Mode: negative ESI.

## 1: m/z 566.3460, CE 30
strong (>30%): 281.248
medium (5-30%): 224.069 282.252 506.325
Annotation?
lysophosphatidylcholine; LPC 18:1; C26H52NO7P; [M+HCOO]-. Elutes at 14.1 min.
Peaks:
224.069 C7H15NO5P-
281.248 C18H33O2-
506.325 C25H49NO7P- (loss of C2H4O2)

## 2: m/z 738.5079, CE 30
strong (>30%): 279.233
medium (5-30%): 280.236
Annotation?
Level 3: PE 18:2_18:2 | C41H74NO8P | [M-H]-. Elutes at 14.1 min.
Peaks:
279.233 C18H31O2-

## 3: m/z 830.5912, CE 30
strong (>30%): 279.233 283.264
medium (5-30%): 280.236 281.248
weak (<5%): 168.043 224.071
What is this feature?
Level 3: C44H84NO8P | [M+HCOO]- | PC 36:2 or isomer. Belongs to phosphatidylcholine. Elutes at 14.4 min.
Peaks:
168.043 C4H11NO4P-
224.071 C14H10NO2-
279.233 C18H31O2-
281.248 C18H33O2-
283.264 C18H35O2-

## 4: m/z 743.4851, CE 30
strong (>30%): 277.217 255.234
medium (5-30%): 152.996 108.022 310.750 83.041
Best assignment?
PG 16:0_18:3, C40H73O10P, [M-H]-; phosphatidylglycerol (or its isomer BMP) by its class-specific fragments. Elutes at 14.7 min.
Peaks:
152.996 C3H6O5P-
277.217 C18H29O2-

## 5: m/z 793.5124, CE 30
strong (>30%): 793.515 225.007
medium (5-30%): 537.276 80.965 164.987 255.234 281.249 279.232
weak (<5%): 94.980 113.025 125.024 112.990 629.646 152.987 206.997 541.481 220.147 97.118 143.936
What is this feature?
SQDG 32:0, C41H78O12S, [M-H]-; sulfoquinovosyldiacylglycerol by its class-specific fragments. Elutes at 14.8 min.
Peaks:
80.965 HO3S-
94.980 CH3O3S-
112.990 CH5O4S-
113.025 C5H5O3-
125.024 C6H5O3-
164.987 C4H5O5S-
206.997 C6H7O6S-
225.007 C6H9O7S-
279.232 C18H31O2-
541.481 C33H65O5-
793.515 C41H77O12S- precursor

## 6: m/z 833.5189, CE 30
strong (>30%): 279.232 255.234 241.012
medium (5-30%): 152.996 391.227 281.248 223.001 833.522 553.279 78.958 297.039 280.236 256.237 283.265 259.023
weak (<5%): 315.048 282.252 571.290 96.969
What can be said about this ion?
PI 16:0_18:2, C43H79O13P, [M-H]-; phosphatidylinositol by its class-specific fragments. Elutes at 14.9 min.
Peaks:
78.958 O3P-
152.996 C3H6O5P-
223.001 C6H8O7P-
241.012 C6H10O8P-
259.023 C6H12O9P-
279.232 C18H31O2-
281.248 C18H33O2-
283.265 C18H35O2-
315.048 C9H16O10P-
391.227 C26H31O3-
553.279 C25H46O11P-
833.522 C43H78O13P- precursor

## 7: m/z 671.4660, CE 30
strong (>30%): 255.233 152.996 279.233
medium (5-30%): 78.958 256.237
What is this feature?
Lipid: PA 16:0_18:2 (C37H69O8P, [M-H]-). Elutes at 14.9 min.
Peaks:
78.958 O3P-
152.996 C3H6O5P-
255.233 C16H31O2-
279.233 C18H31O2-

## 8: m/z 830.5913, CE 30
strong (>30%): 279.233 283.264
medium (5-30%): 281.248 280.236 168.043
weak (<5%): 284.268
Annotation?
[M+HCOO]- of C44H84NO8P. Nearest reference: PC 36:2; the fit is partial. (phosphatidylcholine). Elutes at 15.0 min.
Peaks:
168.043 C4H11NO4P-
279.233 C18H31O2-
281.248 C18H33O2-
283.264 C18H35O2-

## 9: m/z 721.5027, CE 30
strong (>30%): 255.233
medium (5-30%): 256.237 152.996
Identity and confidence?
[M-H]- of PG 16:0_16:0, C38H75O10P (rule-based lipid annotation). Elutes at 15.0 min.
Peaks:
152.996 C3H6O5P-
255.233 C16H31O2-

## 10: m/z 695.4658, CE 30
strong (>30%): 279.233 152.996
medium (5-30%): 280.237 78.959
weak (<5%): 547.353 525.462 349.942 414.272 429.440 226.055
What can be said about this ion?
phosphatidic acid; PA 18:2_18:2; C39H69O8P; [M-H]-. Double-bond positions are not determined. Elutes at 15.1 min.
Peaks:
78.959 O3P-
152.996 C3H6O5P-
279.233 C18H31O2-

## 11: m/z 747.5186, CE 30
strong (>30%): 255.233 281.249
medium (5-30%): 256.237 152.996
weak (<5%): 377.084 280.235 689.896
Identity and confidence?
PG 16:0_18:1, C40H77O10P, [M-H]-; phosphatidylglycerol (or its isomer BMP) by its class-specific fragments. Elutes at 15.1 min.
Peaks:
152.996 C3H6O5P-
255.233 C16H31O2-
281.249 C18H33O2-

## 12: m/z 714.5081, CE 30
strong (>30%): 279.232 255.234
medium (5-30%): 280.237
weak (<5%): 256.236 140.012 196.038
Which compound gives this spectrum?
Lipid: PE 16:0_18:2 (C39H74NO8P, [M-H]-). Elutes at 15.1 min.
Peaks:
279.232 C18H31O2-

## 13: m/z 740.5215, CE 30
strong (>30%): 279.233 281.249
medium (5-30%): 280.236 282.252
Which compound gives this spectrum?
[M-H]- of PE 18:1_18:2, C41H76NO8P (rule-based lipid annotation). Elutes at 15.2 min.
Peaks:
279.233 C18H31O2-
281.249 C18H33O2-

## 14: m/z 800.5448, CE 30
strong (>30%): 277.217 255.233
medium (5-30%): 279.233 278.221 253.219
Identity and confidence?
Tentative: PC 16:0_18:3 (C42H78NO8P, [M+HCOO]-). Elutes at 15.2 min.
Peaks:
255.233 C16H31O2-
277.217 C18H29O2-
279.233 C18H31O2-

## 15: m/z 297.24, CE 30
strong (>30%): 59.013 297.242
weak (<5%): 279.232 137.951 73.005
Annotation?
No confident match or formula. Elutes at 15.4 min.

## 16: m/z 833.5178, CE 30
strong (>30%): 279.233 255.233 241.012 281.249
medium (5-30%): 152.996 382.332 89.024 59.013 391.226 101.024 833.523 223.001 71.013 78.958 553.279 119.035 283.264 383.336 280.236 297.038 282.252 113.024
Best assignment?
Lipid: PI 16:0_18:2 (C43H79O13P, [M-H]-). Elutes at 15.6 min.
Peaks:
59.013 C2H3O2-
71.013 C3H3O2-
78.958 O3P-
89.024 C3H5O3-
101.024 C4H5O3-
113.024 C5H5O3-
119.035 C4H7O4-
152.996 C3H6O5P-
223.001 C6H8O7P-
241.012 C6H10O8P-
255.233 C16H31O2-
279.233 C18H31O2-
281.249 C18H33O2-
283.264 C18H35O2-
297.038 C9H14O9P-
391.226 C26H31O3-
553.279 C25H46O11P-
833.523 C43H78O13P- precursor

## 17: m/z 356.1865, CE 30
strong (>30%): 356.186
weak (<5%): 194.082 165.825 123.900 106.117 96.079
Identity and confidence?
Unknown. Elutes at 15.6 min.

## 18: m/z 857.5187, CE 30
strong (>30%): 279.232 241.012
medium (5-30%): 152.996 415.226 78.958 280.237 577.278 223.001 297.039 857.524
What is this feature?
Lipid: PI 18:2_18:2 (C45H79O13P, [M-H]-). Double-bond positions are not determined. Elutes at 15.8 min.
Peaks:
78.958 O3P-
152.996 C3H6O5P-
223.001 C6H8O7P-
241.012 C6H10O8P-
279.232 C18H31O2-
297.039 C16H9O6-
577.278 C27H46O11P-
857.524 C45H78O13P- precursor

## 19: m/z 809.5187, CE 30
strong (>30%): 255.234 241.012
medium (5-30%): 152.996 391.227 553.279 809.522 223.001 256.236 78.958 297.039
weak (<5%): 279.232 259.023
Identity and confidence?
Head-group and chain ions give phosphatidylinositol: PI 16:0_16:0, C41H79O13P, [M-H]-. Elutes at 15.8 min.
Peaks:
78.958 O3P-
152.996 C3H6O5P-
223.001 C6H8O7P-
241.012 C6H10O8P-
391.227 C26H31O3-
809.522 C41H78O13P- precursor

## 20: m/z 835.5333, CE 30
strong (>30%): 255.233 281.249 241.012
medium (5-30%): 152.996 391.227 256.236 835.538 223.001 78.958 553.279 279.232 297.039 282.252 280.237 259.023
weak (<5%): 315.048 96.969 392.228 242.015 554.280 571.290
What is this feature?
[M-H]- of PI 16:0_18:1, C43H81O13P (rule-based lipid annotation). Elutes at 16.0 min.
Peaks:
78.958 O3P-
96.969 H2O4P-
152.996 C3H6O5P-
223.001 C6H8O7P-
241.012 C6H10O8P-
255.233 C16H31O2-
259.023 C6H12O9P-
279.232 C18H31O2-
281.249 C18H33O2-
297.039 C16H9O6-
315.048 C9H16O10P-
391.227 C26H31O3-
835.538 C43H80O13P- precursor

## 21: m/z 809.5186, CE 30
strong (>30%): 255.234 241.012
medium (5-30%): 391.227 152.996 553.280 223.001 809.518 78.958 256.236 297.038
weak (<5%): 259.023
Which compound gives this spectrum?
Level 3: PI 16:0_16:0 | C41H79O13P | [M-H]-. Elutes at 16.2 min.
Peaks:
78.958 O3P-
152.996 C3H6O5P-
223.001 C6H8O7P-
241.012 C6H10O8P-
297.038 C9H14O9P-
391.227 C26H31O3-
809.518 C41H78O13P- precursor

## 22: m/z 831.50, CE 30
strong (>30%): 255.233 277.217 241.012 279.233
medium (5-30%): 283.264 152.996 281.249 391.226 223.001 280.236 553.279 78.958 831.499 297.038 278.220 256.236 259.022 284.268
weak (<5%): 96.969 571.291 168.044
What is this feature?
Lipid: PI 16:0_18:3 (C43H77O13P, [M-H]-). Elutes at 16.3 min.
Peaks:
78.958 O3P-
96.969 H2O4P-
152.996 C3H6O5P-
223.001 C6H8O7P-
241.012 C6H10O8P-
255.233 C16H31O2-
259.022 C6H12O9P-
277.217 C18H29O2-
279.233 C18H31O2-
281.249 C18H33O2-
283.264 C18H35O2-
297.038 C9H14O9P-
391.226 C26H31O3-
553.279 C25H46O11P-
831.499 C43H76O13P- precursor

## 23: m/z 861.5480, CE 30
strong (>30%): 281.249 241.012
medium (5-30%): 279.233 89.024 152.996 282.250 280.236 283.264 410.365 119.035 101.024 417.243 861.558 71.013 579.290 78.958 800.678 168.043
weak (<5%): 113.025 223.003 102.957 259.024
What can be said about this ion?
[M-H]- of PI 18:1_18:1, C45H83O13P (rule-based lipid annotation). Elutes at 16.3 min.
Peaks:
71.013 C3H3O2-
78.958 O3P-
89.024 C3H5O3-
101.024 C4H5O3-
113.025 C5H5O3-
119.035 C4H7O4-
152.996 C3H6O5P-
279.233 C18H31O2-
281.249 C18H33O2-
283.264 C18H35O2-
417.243 C28H33O3-
861.558 C45H82O13P- precursor

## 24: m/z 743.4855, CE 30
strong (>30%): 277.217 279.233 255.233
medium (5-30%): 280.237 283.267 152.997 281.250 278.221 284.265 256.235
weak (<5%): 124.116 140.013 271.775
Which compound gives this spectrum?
PG 16:0_18:3, C40H73O10P, [M-H]-; phosphatidylglycerol (or its isomer BMP) by its class-specific fragments. Elutes at 16.4 min.
Peaks:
255.233 C16H31O2-
277.217 C18H29O2-
279.233 C18H31O2-

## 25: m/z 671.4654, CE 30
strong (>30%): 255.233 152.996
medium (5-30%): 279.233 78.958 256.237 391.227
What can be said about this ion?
[M-H]- of PA 16:0_18:2, C37H69O8P (rule-based lipid annotation). Elutes at 16.7 min.
Peaks:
78.958 O3P-
152.996 C3H6O5P-
255.233 C16H31O2-
279.233 C18H31O2-

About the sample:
Species: Zea mays
Instrument: Thermo Q Exactive Orbitrap
Run details: material: Maize kernel; time: 16 days after pollination; treatment: control temperature (normal day / normal night); method: negative mode; chromatography: Reversed phase; ACE Excel 2 C18-PFP (100 x 2.1mm, 2um)
Project: 2014 Biotron Experiment Metabolites
